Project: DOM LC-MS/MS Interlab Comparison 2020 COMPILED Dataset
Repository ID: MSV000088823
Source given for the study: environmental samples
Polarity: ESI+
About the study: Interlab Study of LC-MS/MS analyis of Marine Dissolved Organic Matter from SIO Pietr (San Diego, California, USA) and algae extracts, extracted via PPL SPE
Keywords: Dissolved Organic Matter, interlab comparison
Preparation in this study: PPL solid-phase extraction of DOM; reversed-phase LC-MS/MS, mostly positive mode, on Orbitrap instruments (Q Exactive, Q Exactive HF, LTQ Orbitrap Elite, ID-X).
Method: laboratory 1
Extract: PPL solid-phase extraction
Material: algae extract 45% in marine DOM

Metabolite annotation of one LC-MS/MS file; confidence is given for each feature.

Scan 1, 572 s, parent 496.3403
184.0735 Th / 1000 [C5H15NO4P+]
104.1071 Th / 865 [C5H14NO+]
496.3403 Th / 199 [precursor]
86.0966 Th / 160 [C5H12N+]
478.3293 Th / 97 [C24H49NO6P+ (H2O lost)]
124.9999 Th / 62 [C2H6O4P+]
313.2739 Th / 27
95.0858 Th / 20
Result: lysophosphatidylcholine; LPC 16:0; C24H50NO7P; [M+H]+. Branching and the place of the chain on the backbone are not determined.

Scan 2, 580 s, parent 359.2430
97.1012 Th / 1000 [C7H13+]
125.0962 Th / 934 [C8H13O+]
203.1278 Th / 914 [C10H19O4+]
81.0701 Th / 885 [C6H9+]
121.1014 Th / 885
83.0858 Th / 696 [C6H11+]
217.1433 Th / 689 [C11H21O4+]
139.1117 Th / 687 [C9H15O+]
95.0856 Th / 618 [C7H11+]
107.0857 Th / 618 [C8H11+]
Result: Ion formula C19H35O6+; adduct and structure open.

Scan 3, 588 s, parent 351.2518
351.2516 Th / 1000 [precursor]
109.1013 Th / 125 [C8H13+]
95.0856 Th / 119 [C7H11+]
81.0702 Th / 86 [C6H9+]
121.1012 Th / 83
133.1015 Th / 81 [C10H13+]
107.0857 Th / 81 [C8H11+]
135.1168 Th / 78 [C10H15+]
129.0911 Th / 77 [C7H13O2+]
123.0805 Th / 77 [C8H11O+]
Result: Formula only (level 4): ion C21H35O4+; adduct uncertain.

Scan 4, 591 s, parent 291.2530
89.0598 Th / 1000
151.0967 Th / 349 [C6H15O4+]
85.1014 Th / 205 [C6H13+]
133.0861 Th / 185
259.1691 Th / 138
277.1440 Th / 84
259.1328 Th / 84
273.1849 Th / 74
119.0858 Th / 62 [C9H11+]
105.0702 Th / 60 [C8H9+]
Result: Likely formula C16H34O4 ([M+H]+, ion C16H35O4+).
Possible structures for C16H34O4 [M+H]+ (probability): 2-[2-(2-decoxyethoxy)ethoxy]ethanol, CCCCCCCCCCOCCOCCOCCO (0.30) | 2-[2-[2-(8-methylnonoxy)ethoxy]ethoxy]ethanol, CC(C)CCCCCCCOCCOCCOCCO (0.16) | 2-[2-[2-(7-methylnonoxy)ethoxy]ethoxy]ethanol, CCC(C)CCCCCCOCCOCCOCCO (0.06) | 2-[2-[2-(3-methylnonoxy)ethoxy]ethoxy]ethanol, CCCCCCC(C)CCOCCOCCOCCO (0.06) | other (0.42)

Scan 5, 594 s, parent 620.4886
620.4894 Th / 1000 [precursor]
290.2116 Th / 516 [C18H28NO2+]
308.2223 Th / 174 [C18H30NO3+]
313.2740 Th / 107 [C19H37O3+]
382.2589 Th / 97 [C21H36NO5+]
364.2490 Th / 48 [C21H34NO4+]
95.0856 Th / 41 [C7H11+]
262.2162 Th / 35 [C17H28NO+]
81.0702 Th / 30 [C6H9+]
85.1015 Th / 28 [C6H13+]
Result: Tentative composition C37H66NO6+.

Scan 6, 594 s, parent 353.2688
109.1014 Th / 1000 [C8H13+]
95.0857 Th / 870 [C7H11+]
121.1012 Th / 727
81.0702 Th / 706 [C6H9+]
107.0857 Th / 600 [C8H11+]
123.1169 Th / 565 [C9H15+]
353.2665 Th / 503 [precursor]
135.1167 Th / 459 [C10H15+]
83.0857 Th / 432 [C6H11+]
153.1273 Th / 430 [C10H17O+]
Result: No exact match. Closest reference: FA 20:3 ([M+H]+ 307.2632), shifted by +46.0055 (+CH2O2). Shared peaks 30, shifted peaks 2. Likely C21H36O4, observed as [M+H]+. The scaffold is a hypothesis.

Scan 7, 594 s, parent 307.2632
95.0856 Th / 1000 [C7H11+]
109.1014 Th / 925 [C8H13+]
81.0701 Th / 830 [C6H9+]
121.1013 Th / 536
83.0858 Th / 496 [C6H11+]
107.0856 Th / 491 [C8H11+]
135.1171 Th / 458 [C10H15+]
275.2007 Th / 456
123.1171 Th / 445 [C9H15+]
93.0699 Th / 427 [C7H9+]
Result: Likely formula C20H34O2 ([M+H]+, ion C20H35O2+).

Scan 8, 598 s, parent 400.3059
271.1542 Th / 1000 [C14H23O5+]
121.0649 Th / 503 [C8H9O+]
165.0913 Th / 396 [C10H13O2+]
89.0599 Th / 330
133.0860 Th / 219
383.2803 Th / 117 [C22H39O5+ (NH3 lost)]
209.1173 Th / 101 [C12H17O3+]
333.2439 Th / 86
95.0856 Th / 86 [C7H11+]
93.0700 Th / 84 [C7H9+]
Result: Ion formula C22H42NO5+; adduct and structure open.

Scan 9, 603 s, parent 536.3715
184.0735 Th / 1000 [C5H15NO4P+]
313.2739 Th / 867 [C19H37O3+]
104.1071 Th / 861 [C5H14NO+]
86.0967 Th / 189 [C5H12N+]
95.0857 Th / 180 [C7H11+]
81.0702 Th / 151 [C6H9+]
239.2379 Th / 129 [C16H31O+]
109.1015 Th / 115 [C8H13+]
331.2855 Th / 109 [C19H39O4+]
518.3603 Th / 108 [C27H53NO6P+ (H2O lost)]
Result: [M+H]+ of LPC 19:1, C27H54NO7P (rule-based lipid annotation).

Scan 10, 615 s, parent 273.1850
273.1853 Th / 1000 [precursor]
163.1483 Th / 716 [C12H19+]
181.1589 Th / 419 [C12H21O+ (C6H4O lost)]
255.1750 Th / 303 [C18H23O+ (H2O lost)]
107.0854 Th / 269 [C8H11+]
81.0699 Th / 217 [C6H9+]
213.1842 Th / 214
121.1011 Th / 208
95.0853 Th / 200 [C7H11+]
191.1438 Th / 187 [C13H19O+ (C5H6O lost)]
Result: Ion formula C18H25O2+; adduct and structure open.

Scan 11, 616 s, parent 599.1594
251.0471 Th / 1000 [C12H12O4P+]
291.0783 Th / 881 [C15H16O4P+]
263.0479 Th / 121 [C13H12O4P+]
317.9564 Th / 66
291.1100 Th / 61
317.9884 Th / 51
99.0806 Th / 47 [C6H11O+]
109.1017 Th / 46 [C8H13+]
209.0641 Th / 45
95.0859 Th / 44 [C7H11+]
Result: Likely formula C30H32O9P2 ([M+H]+, ion C30H33O9P2+). Likely class: Organic phosphoric acids and derivatives.
Possible structures for C30H32O9P2 [M+H]+ (probability): CC(COP(=O)(Oc1ccccc1)Oc1ccccc1)OC(C)COP(=O)(Oc1ccccc1)Oc1ccccc1 (0.11) | O=P(OCCCOCCCOP(=O)(Oc1ccccc1)Oc1ccccc1)(Oc1ccccc1)Oc1ccccc1 (in silico) (0.06) | CC(COCC(C)OP(=O)(Oc1ccccc1)Oc1ccccc1)OP(=O)(Oc1ccccc1)Oc1ccccc1 (in silico) (0.04) | other (0.79)

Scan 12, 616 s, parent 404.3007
111.0442 Th / 1000 [C6H7O2+]
143.0704 Th / 760 [C7H11O3+]
161.0811 Th / 584 [C7H13O4+]
115.0755 Th / 542 [C6H11O2+]
129.0547 Th / 413 [C6H9O3+]
83.0494 Th / 215 [C5H7O+]
101.0597 Th / 184 [C5H9O2+]
97.0651 Th / 147 [C6H9O+]
277.2168 Th / 125 [C18H29O2+]
189.1131 Th / 114 [C9H17O4+]
Result: Likely formula C21H38O6 ([M+NH4]+, ion C21H42NO6+).

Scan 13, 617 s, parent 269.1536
269.1539 Th / 1000 [precursor]
133.1013 Th / 742 [C10H13+]
171.1169 Th / 127 [C13H15+ (C5H6O2 lost)]
209.1327 Th / 108 [C16H17+ (C2H4O2 lost)]
85.0286 Th / 86 [C4H5O2+]
211.1120 Th / 84 [C15H15O+ (C3H6O lost)]
185.1325 Th / 79 [C14H17+ (C4H4O2 lost)]
125.0598 Th / 57 [C7H9O2+]
254.1304 Th / 56
227.1433 Th / 53 [C16H19O+ (C2H2O lost)]
Result: Ion formula C18H21O2+; adduct and structure open.

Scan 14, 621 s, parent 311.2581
81.0701 Th / 1000 [C6H9+]
95.0856 Th / 841 [C7H11+]
121.1013 Th / 707
279.2319 Th / 674 [C18H31O2+ (CH4O lost)]
141.1275 Th / 624 [C9H17O+]
109.1014 Th / 431 [C8H13+]
83.0857 Th / 402 [C6H11+]
135.1171 Th / 399 [C10H15+]
183.1383 Th / 390 [C11H19O2+]
123.1168 Th / 378 [C9H15+]
Result: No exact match. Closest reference: 8-hydroxy-8-(3-octyloxiran-2-yl)octanoic acid, CCCCCCCCC1OC1C(O)CCCCCCC(=O)O ([M+H-H2O]+ 297.2424), shifted by +14.0157 (+CH2). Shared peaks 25, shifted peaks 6. Ion formula C19H35O3+. The formula is firmer than the structure.

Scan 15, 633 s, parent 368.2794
291.1957 Th / 1000 [C18H27O3+ (C3H11NO lost)]
323.2226 Th / 204 [C19H31O4+ (C2H7N lost)]
165.0910 Th / 182 [C10H13O2+]
203.1280 Th / 169 [C10H19O4+]
245.1898 Th / 160
193.1228 Th / 152 [C12H17O2+]
171.1021 Th / 130 [C9H15O3+]
125.0964 Th / 122 [C8H13O+]
107.0858 Th / 99 [C8H11+]
109.1014 Th / 93 [C8H13+]
Result: Ion formula C21H38NO4+; adduct and structure open.

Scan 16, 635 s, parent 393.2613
393.2593 Th / 1000 [precursor]
201.1122 Th / 471 [C10H17O4+]
202.1158 Th / 423
232.1272 Th / 294
109.1013 Th / 242 [C8H13+]
149.0233 Th / 163
81.0702 Th / 160 [C6H9+]
231.1226 Th / 146 [C11H19O5+]
143.0705 Th / 136 [C7H11O3+]
95.0856 Th / 136 [C7H11+]
Result: Ion formula C21H38NaO5+; adduct and structure open. This ion alone may not settle the call.

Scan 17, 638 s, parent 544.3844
509.3480 Th / 1000 [C29H49O7+ (H2O + NH3 lost)]
259.1543 Th / 657 [C13H23O5+]
155.1068 Th / 642 [C9H15O2+]
125.0962 Th / 579 [C8H13O+]
227.1279 Th / 392 [C12H19O4+]
97.1014 Th / 328 [C7H13+]
325.2378 Th / 305 [C19H33O4+]
203.1279 Th / 268 [C10H19O4+]
223.2056 Th / 230 [C15H27O+]
107.0858 Th / 190 [C8H11+]
Result: Likely formula C29H50O8 ([M+NH4]+, ion C29H54NO8+).

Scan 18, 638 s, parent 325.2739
81.0702 Th / 1000 [C6H9+]
95.0856 Th / 885 [C7H11+]
109.1013 Th / 604 [C8H13+]
83.0858 Th / 438 [C6H11+]
123.1170 Th / 380 [C9H15+]
293.2107 Th / 341
97.1014 Th / 339 [C7H13+]
135.1169 Th / 287 [C10H15+]
121.1015 Th / 276
107.0857 Th / 231 [C8H11+]
Result: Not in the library, but it fragments like FA 20:3 offset by +18.0106 = +H2O. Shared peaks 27, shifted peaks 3. Ion formula C20H37O3+. Most simply water added: a hydrated form, or a less dehydrated ion of the same compound, position undetermined. The formula is firmer than the structure.

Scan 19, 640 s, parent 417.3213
339.2897 Th / 1000 [C21H39O3+ (C2H6O3 lost)]
265.2529 Th / 819 [C18H33O+]
247.2424 Th / 510
95.0857 Th / 472 [C7H11+]
135.1169 Th / 426 [C10H15+]
121.1013 Th / 384
81.0701 Th / 372 [C6H9+]
109.1013 Th / 312 [C8H13+]
83.0858 Th / 269 [C6H11+]
97.1013 Th / 255 [C7H13+]
Result: Likely formula C23H44O6 ([M+H]+, ion C23H45O6+).

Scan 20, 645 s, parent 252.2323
252.2325 Th / 1000 [precursor]
138.1279 Th / 675 [C9H16N+]
121.1013 Th / 189
114.1279 Th / 105 [C7H16N+]
93.0698 Th / 30 [C7H9+]
95.0856 Th / 21
82.0655 Th / 17
97.1014 Th / 14
Result: Ion formula C16H30NO+; adduct and structure open.
